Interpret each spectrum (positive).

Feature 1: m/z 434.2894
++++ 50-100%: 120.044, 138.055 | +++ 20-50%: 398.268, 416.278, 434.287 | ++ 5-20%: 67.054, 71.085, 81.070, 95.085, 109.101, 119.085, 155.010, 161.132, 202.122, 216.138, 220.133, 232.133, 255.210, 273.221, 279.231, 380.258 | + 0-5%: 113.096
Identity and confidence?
Composition C25H40NO5+; not identified further. Retention 6.9 min.
Peak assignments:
- 67.054 C5H7+
- 71.085 C5H11+
- 81.070 C6H9+
- 95.085 C7H11+
- 109.101 C8H13+
- 113.096 C7H13O+
- 119.085 C9H11+
- 120.044 C7H6NO+
- 138.055 C7H8NO2+
- 161.132 C12H17+
- 202.122 C13H16NO+
- 216.138 C14H18NO+
- 220.133 C13H18NO2+
- 232.133 C14H18NO2+
- 255.210 C19H27+ (C6H13NO5 lost)
- 273.221 C19H29O+ (C6H11NO4 lost)
- 279.231 C18H31O2+ (C7H9NO3 lost)
- 380.258 C25H34NO2+ (3 H2O lost)
- 398.268 C25H36NO3+ (2 H2O lost)
- 416.278 C25H38NO4+ (H2O lost)
- 434.287 C25H40NO5+ (precursor)

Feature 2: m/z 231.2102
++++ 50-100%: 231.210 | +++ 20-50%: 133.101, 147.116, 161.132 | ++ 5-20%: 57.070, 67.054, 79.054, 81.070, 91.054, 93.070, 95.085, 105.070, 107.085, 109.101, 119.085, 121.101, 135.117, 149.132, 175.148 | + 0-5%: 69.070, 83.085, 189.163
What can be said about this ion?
Composition C17H27+; not identified further. Retention 6.9 min.
Peak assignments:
- 57.070 C4H9+ (C13H18 lost)
- 67.054 C5H7+ (C12H20 lost)
- 69.070 C5H9+ (C12H18 lost)
- 79.054 C6H7+ (C11H20 lost)
- 81.070 C6H9+ (C11H18 lost)
- 83.085 C6H11+ (C11H16 lost)
- 91.054 C7H7+ (C10H20 lost)
- 93.070 C7H9+ (C10H18 lost)
- 95.085 C7H11+ (C10H16 lost)
- 105.070 C8H9+ (C9H18 lost)
- 107.085 C8H11+ (C9H16 lost)
- 109.101 C8H13+ (C9H14 lost)
- 119.085 C9H11+ (C8H16 lost)
- 135.117 C10H15+ (C7H12 lost)
- 147.116 C11H15+ (C6H12 lost)
- 149.132 C11H17+ (C6H10 lost)
- 161.132 C12H17+ (C5H10 lost)
- 175.148 C13H19+ (C4H8 lost)
- 189.163 C14H21+ (C3H6 lost)
- 231.210 C17H27+ (precursor)

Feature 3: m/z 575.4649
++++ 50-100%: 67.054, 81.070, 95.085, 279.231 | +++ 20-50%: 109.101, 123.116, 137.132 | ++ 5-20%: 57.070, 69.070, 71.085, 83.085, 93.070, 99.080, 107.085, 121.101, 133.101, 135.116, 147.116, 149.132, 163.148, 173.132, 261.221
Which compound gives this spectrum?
Composition C36H63O5+; not identified further. Another ion of the same compound would help confirm this. Retention 7.0 min.
Peak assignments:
- 57.070 C4H9+
- 67.054 C5H7+
- 69.070 C5H9+
- 71.085 C5H11+
- 81.070 C6H9+
- 83.085 C6H11+
- 93.070 C7H9+
- 95.085 C7H11+
- 99.080 C6H11O+
- 107.085 C8H11+
- 109.101 C8H13+
- 123.116 C9H15+
- 135.116 C10H15+
- 137.132 C10H17+
- 147.116 C11H15+
- 149.132 C11H17+
- 163.148 C12H19+
- 173.132 C13H17+
- 261.221 C18H29O+
- 279.231 C18H31O2+

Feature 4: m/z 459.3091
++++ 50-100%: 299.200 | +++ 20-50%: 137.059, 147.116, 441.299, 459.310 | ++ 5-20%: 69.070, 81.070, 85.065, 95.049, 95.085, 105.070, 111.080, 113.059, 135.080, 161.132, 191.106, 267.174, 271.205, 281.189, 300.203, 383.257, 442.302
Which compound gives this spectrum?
Composition C28H43O5+; not identified further. Retention 6.8 min.
Peak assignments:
- 69.070 C5H9+
- 81.070 C6H9+
- 85.065 C5H9O+
- 95.049 C6H7O+
- 95.085 C7H11+
- 105.070 C8H9+
- 111.080 C7H11O+
- 113.059 C6H9O2+
- 135.080 C9H11O+
- 137.059 C8H9O2+
- 147.116 C11H15+
- 161.132 C12H17+
- 191.106 C12H15O2+
- 267.174 C19H23O+ (C9H20O4 lost)
- 271.205 C19H27O+ (C9H16O4 lost)
- 281.189 C20H25O+ (C8H18O4 lost)
- 299.200 C20H27O2+ (C8H16O3 lost)
- 383.257 C25H35O3+ (C3H8O2 lost)
- 441.299 C28H41O4+ (H2O lost)
- 459.310 C28H43O5+ (precursor)

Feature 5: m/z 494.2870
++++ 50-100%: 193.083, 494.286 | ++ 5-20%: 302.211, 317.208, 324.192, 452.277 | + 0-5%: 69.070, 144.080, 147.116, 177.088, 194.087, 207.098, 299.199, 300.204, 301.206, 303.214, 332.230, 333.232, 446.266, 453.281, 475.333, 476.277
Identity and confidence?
No confident match or formula. Retention 6.8 min.

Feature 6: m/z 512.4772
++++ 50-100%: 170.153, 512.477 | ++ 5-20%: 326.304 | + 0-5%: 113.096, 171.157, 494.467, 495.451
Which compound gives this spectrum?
Ion formula probably C30H62N3O3+. Retention 7.1 min.
Peak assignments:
- 113.096 C7H13O+
- 170.153 C10H20NO+
- 326.304 C20H40NO2+ (C10H22N2O lost)
- 512.477 C30H62N3O3+ (precursor)

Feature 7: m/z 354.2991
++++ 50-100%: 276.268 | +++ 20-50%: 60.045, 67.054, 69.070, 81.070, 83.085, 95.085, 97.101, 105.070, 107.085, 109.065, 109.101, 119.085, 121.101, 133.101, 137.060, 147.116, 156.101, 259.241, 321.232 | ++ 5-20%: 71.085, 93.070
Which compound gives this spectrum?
Composition C21H40NO3+; not identified further. Retention 6.9 min.
Peak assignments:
- 60.045 C2H6NO+
- 67.054 C5H7+
- 69.070 C5H9+
- 71.085 C5H11+
- 81.070 C6H9+
- 83.085 C6H11+
- 93.070 C7H9+
- 95.085 C7H11+
- 97.101 C7H13+
- 105.070 C8H9+
- 107.085 C8H11+
- 109.065 C7H9O+
- 109.101 C8H13+
- 119.085 C9H11+
- 137.060 C8H9O2+
- 147.116 C11H15+
- 156.101 C8H14NO2+ (C13H26O lost)
- 259.241 C19H31+ (C2H9NO3 lost)
- 276.268 C19H34N+ (C2H6O3 lost)

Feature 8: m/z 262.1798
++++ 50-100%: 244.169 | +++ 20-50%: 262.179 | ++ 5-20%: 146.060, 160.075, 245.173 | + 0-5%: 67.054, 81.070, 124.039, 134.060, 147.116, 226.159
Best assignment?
C16H24NO2+; most likely C16H23NO2 as [M+H]+. No structure assigned. Retention 7.0 min.
Peak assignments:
- 81.070 C6H9+ (C10H15NO2 lost)
- 146.060 C9H8NO+ (C7H16O lost)
- 160.075 C10H10NO+ (C6H14O lost)
- 244.169 C16H22NO+ (H2O lost)
- 262.179 C16H24NO2+ (precursor)

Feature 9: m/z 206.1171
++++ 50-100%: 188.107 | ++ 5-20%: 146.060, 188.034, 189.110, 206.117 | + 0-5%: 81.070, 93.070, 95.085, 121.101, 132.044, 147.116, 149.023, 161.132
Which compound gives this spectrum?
Composition C12H16NO2+; not identified further. Retention 6.9 min.
Peak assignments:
- 146.060 C9H8NO+ (C3H8O lost)
- 188.107 C12H14NO+ (H2O lost)
- 206.117 C12H16NO2+ (precursor)

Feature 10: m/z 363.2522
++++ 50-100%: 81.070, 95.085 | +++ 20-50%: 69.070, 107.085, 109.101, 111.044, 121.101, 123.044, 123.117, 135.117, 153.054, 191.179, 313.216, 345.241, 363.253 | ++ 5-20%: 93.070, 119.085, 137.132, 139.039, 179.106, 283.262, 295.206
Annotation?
Composition C22H35O4+; not identified further. Retention 7.0 min.
Peak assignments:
- 69.070 C5H9+
- 81.070 C6H9+
- 93.070 C7H9+
- 95.085 C7H11+
- 107.085 C8H11+
- 109.101 C8H13+
- 111.044 C6H7O2+
- 119.085 C9H11+
- 123.044 C7H7O2+
- 123.117 C9H15+
- 135.117 C10H15+
- 137.132 C10H17+
- 139.039 C7H7O3+
- 153.054 C8H9O3+
- 179.106 C11H15O2+ (C11H20O2 lost)
- 191.179 C14H23+ (C8H12O4 lost)
- 295.206 C21H27O+ (CH8O3 lost)
- 313.216 C21H29O2+ (CH6O2 lost)
- 345.241 C22H33O3+ (H2O lost)
- 363.253 C22H35O4+ (precursor)

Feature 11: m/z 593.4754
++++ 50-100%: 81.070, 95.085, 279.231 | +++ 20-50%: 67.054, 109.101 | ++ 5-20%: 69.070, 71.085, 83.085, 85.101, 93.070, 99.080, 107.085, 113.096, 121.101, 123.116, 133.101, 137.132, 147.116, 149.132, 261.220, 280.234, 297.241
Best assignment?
Composition C36H65O6+; not identified further. Retention 7.0 min.
Peak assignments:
- 67.054 C5H7+
- 69.070 C5H9+
- 71.085 C5H11+
- 81.070 C6H9+
- 83.085 C6H11+
- 85.101 C6H13+
- 93.070 C7H9+
- 95.085 C7H11+
- 99.080 C6H11O+
- 107.085 C8H11+
- 109.101 C8H13+
- 113.096 C7H13O+
- 123.116 C9H15+
- 137.132 C10H17+
- 147.116 C11H15+
- 149.132 C11H17+
- 261.220 C18H29O+
- 279.231 C18H31O2+
- 297.241 C18H33O3+

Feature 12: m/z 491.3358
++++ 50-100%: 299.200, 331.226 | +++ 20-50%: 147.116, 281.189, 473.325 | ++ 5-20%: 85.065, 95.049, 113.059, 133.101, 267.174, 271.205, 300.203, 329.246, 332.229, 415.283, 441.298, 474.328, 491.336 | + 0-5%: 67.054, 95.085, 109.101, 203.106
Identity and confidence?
Composition C29H47O6+; not identified further. Retention 6.8 min.
Peak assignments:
- 67.054 C5H7+
- 85.065 C5H9O+
- 95.049 C6H7O+
- 113.059 C6H9O2+
- 147.116 C11H15+
- 203.106 C13H15O2+
- 267.174 C19H23O+
- 271.205 C19H27O+
- 299.200 C20H27O2+ (C9H20O4 lost)
- 329.246 C22H33O2+ (C7H14O4 lost)
- 331.226 C21H31O3+ (C8H16O3 lost)
- 415.283 C26H39O4+ (C3H8O2 lost)
- 441.298 C28H41O4+ (CH6O2 lost)
- 473.325 C29H45O5+ (H2O lost)
- 491.336 C29H47O6+ (precursor)

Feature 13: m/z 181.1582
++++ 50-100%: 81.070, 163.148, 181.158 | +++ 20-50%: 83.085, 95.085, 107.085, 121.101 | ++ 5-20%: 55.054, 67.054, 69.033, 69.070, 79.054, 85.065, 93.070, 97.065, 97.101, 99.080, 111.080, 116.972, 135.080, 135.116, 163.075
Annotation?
Composition C12H21O+; not identified further. Retention 7.0 min.
Peak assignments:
- 55.054 C4H7+ (C8H14O lost)
- 67.054 C5H7+ (C7H14O lost)
- 69.033 C4H5O+ (C8H16 lost)
- 69.070 C5H9+ (C7H12O lost)
- 79.054 C6H7+ (C6H14O lost)
- 81.070 C6H9+ (C6H12O lost)
- 83.085 C6H11+ (C6H10O lost)
- 85.065 C5H9O+ (C7H12 lost)
- 93.070 C7H9+ (C5H12O lost)
- 95.085 C7H11+ (C5H10O lost)
- 97.065 C6H9O+ (C6H12 lost)
- 97.101 C7H13+ (C5H8O lost)
- 99.080 C6H11O+ (C6H10 lost)
- 107.085 C8H11+ (C4H10O lost)
- 111.080 C7H11O+ (C5H10 lost)
- 135.116 C10H15+ (C2H6O lost)
- 163.148 C12H19+ (H2O lost)
- 181.158 C12H21O+ (precursor)

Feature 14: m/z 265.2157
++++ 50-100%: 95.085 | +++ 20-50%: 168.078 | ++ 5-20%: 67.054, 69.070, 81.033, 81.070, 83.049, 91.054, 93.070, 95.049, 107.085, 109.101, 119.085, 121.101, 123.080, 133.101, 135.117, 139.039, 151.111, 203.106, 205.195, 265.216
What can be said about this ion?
Composition C17H29O2+; not identified further. May be an in-source fragment. Retention 6.9 min.
Peak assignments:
- 67.054 C5H7+ (C12H22O2 lost)
- 69.070 C5H9+ (C12H20O2 lost)
- 81.033 C5H5O+ (C12H24O lost)
- 81.070 C6H9+ (C11H20O2 lost)
- 83.049 C5H7O+ (C12H22O lost)
- 91.054 C7H7+ (C10H22O2 lost)
- 93.070 C7H9+ (C10H20O2 lost)
- 95.049 C6H7O+ (C11H22O lost)
- 95.085 C7H11+ (C10H18O2 lost)
- 107.085 C8H11+ (C9H18O2 lost)
- 109.101 C8H13+ (C9H16O2 lost)
- 119.085 C9H11+ (C8H18O2 lost)
- 123.080 C8H11O+ (C9H18O lost)
- 135.117 C10H15+ (C7H14O2 lost)
- 151.111 C10H15O+ (C7H14O lost)
- 205.195 C15H25+ (C2H4O2 lost)
- 265.216 C17H29O2+ (precursor)

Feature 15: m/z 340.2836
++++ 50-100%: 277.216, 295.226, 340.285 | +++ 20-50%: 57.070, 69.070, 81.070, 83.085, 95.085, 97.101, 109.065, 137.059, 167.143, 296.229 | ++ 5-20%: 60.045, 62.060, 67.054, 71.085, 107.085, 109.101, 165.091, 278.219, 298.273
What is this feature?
Composition C20H38NO3+; not identified further. Retention 6.9 min.
Peak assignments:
- 57.070 C4H9+
- 60.045 C2H6NO+
- 62.060 C2H8NO+
- 67.054 C5H7+
- 69.070 C5H9+
- 71.085 C5H11+
- 81.070 C6H9+
- 83.085 C6H11+
- 95.085 C7H11+
- 97.101 C7H13+
- 107.085 C8H11+
- 109.065 C7H9O+
- 109.101 C8H13+
- 137.059 C8H9O2+
- 165.091 C10H13O2+ (C10H25NO lost)
- 167.143 C11H19O+ (C9H19NO2 lost)
- 277.216 C18H29O2+ (C2H9NO lost)
- 295.226 C18H31O3+ (C2H7N lost)
- 298.273 C18H36NO2+ (C2H2O lost)
- 340.285 C20H38NO3+ (precursor)

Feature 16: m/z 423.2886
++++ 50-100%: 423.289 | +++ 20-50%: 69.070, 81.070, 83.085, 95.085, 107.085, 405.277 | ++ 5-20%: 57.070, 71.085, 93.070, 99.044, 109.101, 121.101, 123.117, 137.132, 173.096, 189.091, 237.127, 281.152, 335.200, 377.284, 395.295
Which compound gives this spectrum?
Composition C28H39O3+; not identified further. Retention 6.9 min.
Peak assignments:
- 57.070 C4H9+
- 69.070 C5H9+
- 71.085 C5H11+
- 81.070 C6H9+
- 83.085 C6H11+
- 93.070 C7H9+
- 95.085 C7H11+
- 99.044 C5H7O2+
- 107.085 C8H11+
- 109.101 C8H13+
- 123.117 C9H15+
- 137.132 C10H17+
- 173.096 C12H13O+
- 189.091 C12H13O2+
- 237.127 C17H17O+ (C11H22O2 lost)
- 281.152 C19H21O2+ (C9H18O lost)
- 335.200 C23H27O2+ (C5H12O lost)
- 377.284 C27H37O+ (CH2O2 lost)
- 405.277 C28H37O2+ (H2O lost)
- 423.289 C28H39O3+ (precursor)

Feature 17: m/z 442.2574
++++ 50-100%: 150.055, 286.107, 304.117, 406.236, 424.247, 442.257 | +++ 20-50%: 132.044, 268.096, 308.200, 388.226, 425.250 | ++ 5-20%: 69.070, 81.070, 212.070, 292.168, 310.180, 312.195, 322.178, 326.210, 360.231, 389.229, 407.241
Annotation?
Composition C26H36NO5+; not identified further. Retention 7.0 min.
Peak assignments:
- 69.070 C5H9+
- 81.070 C6H9+
- 132.044 C8H6NO+
- 150.055 C8H8NO2+
- 212.070 C13H10NO2+
- 268.096 C16H14NO3+ (C10H22O2 lost)
- 286.107 C16H16NO4+ (C10H20O lost)
- 292.168 C20H22NO+ (C6H14O4 lost)
- 304.117 C16H18NO5+ (C10H18 lost)
- 308.200 C21H26NO+ (C5H10O4 lost)
- 310.180 C20H24NO2+ (C6H12O3 lost)
- 312.195 C20H26NO2+ (C6H10O3 lost)
- 326.210 C21H28NO2+ (C5H8O3 lost)
- 360.231 C25H30NO+ (CH6O4 lost)
- 388.226 C26H30NO2+ (3 H2O lost)
- 406.236 C26H32NO3+ (2 H2O lost)
- 424.247 C26H34NO4+ (H2O lost)
- 442.257 C26H36NO5+ (precursor)

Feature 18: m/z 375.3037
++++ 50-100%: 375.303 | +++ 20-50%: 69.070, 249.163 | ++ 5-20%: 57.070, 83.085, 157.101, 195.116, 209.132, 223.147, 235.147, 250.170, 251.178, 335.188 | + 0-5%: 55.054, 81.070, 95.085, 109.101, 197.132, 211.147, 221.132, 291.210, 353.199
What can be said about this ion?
Composition C28H39+; not identified further. Retention 7.1 min.
Peak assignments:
- 55.054 C4H7+
- 57.070 C4H9+
- 69.070 C5H9+
- 81.070 C6H9+
- 83.085 C6H11+
- 95.085 C7H11+
- 109.101 C8H13+
- 157.101 C12H13+
- 195.116 C15H15+ (C13H24 lost)
- 197.132 C15H17+ (C13H22 lost)
- 209.132 C16H17+ (C12H22 lost)
- 211.147 C16H19+ (C12H20 lost)
- 221.132 C17H17+ (C11H22 lost)
- 223.147 C17H19+ (C11H20 lost)
- 235.147 C18H19+ (C10H20 lost)
- 249.163 C19H21+ (C9H18 lost)
- 250.170 C19H22+•
- 251.178 C19H23+ (C9H16 lost)
- 291.210 C22H27+ (C6H12 lost)
- 375.303 C28H39+ (precursor)

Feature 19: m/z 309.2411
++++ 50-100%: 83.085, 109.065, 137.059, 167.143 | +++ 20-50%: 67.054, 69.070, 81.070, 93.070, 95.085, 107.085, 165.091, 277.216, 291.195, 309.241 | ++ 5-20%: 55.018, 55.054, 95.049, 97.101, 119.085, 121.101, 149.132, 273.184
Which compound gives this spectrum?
C19H33O3+; most likely C19H32O3 as [M+H]+. No structure assigned. Retention 7.0 min.
Peak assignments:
- 55.018 C3H3O+
- 55.054 C4H7+
- 67.054 C5H7+
- 69.070 C5H9+
- 81.070 C6H9+
- 83.085 C6H11+
- 93.070 C7H9+
- 95.049 C6H7O+
- 95.085 C7H11+
- 97.101 C7H13+
- 107.085 C8H11+
- 109.065 C7H9O+
- 119.085 C9H11+ (C10H22O3 lost)
- 137.059 C8H9O2+ (C11H24O lost)
- 149.132 C11H17+ (C8H16O3 lost)
- 165.091 C10H13O2+ (C9H20O lost)
- 167.143 C11H19O+ (C8H14O2 lost)
- 277.216 C18H29O2+ (CH4O lost)
- 309.241 C19H33O3+ (precursor)

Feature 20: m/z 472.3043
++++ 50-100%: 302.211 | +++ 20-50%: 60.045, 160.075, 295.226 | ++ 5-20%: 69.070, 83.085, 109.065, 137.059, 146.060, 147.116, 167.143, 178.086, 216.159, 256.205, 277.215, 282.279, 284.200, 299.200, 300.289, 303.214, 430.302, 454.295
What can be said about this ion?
Composition C28H42NO5+; not identified further. Retention 6.8 min.
Peak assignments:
- 60.045 C2H6NO+
- 69.070 C5H9+
- 83.085 C6H11+
- 109.065 C7H9O+
- 137.059 C8H9O2+
- 146.060 C9H8NO+
- 147.116 C11H15+
- 160.075 C10H10NO+
- 167.143 C11H19O+
- 178.086 C10H12NO2+
- 216.159 C11H22NO3+
- 256.205 C18H26N+
- 277.215 C18H29O2+ (C10H13NO3 lost)
- 282.279 C18H36NO+ (C10H6O4 lost)
- 284.200 C19H26NO+ (C9H16O4 lost)
- 295.226 C18H31O3+ (C10H11NO2 lost)
- 299.200 C20H27O2+ (C8H15NO3 lost)
- 302.211 C19H28NO2+ (C9H14O3 lost)
- 454.295 C28H40NO4+ (H2O lost)

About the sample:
Sample origin: Alternaria
Instrument: Q Exactive
Sample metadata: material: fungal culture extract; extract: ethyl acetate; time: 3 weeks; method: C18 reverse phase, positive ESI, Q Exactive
Title: Chemical and Genetic Fungal Diversity
MassIVE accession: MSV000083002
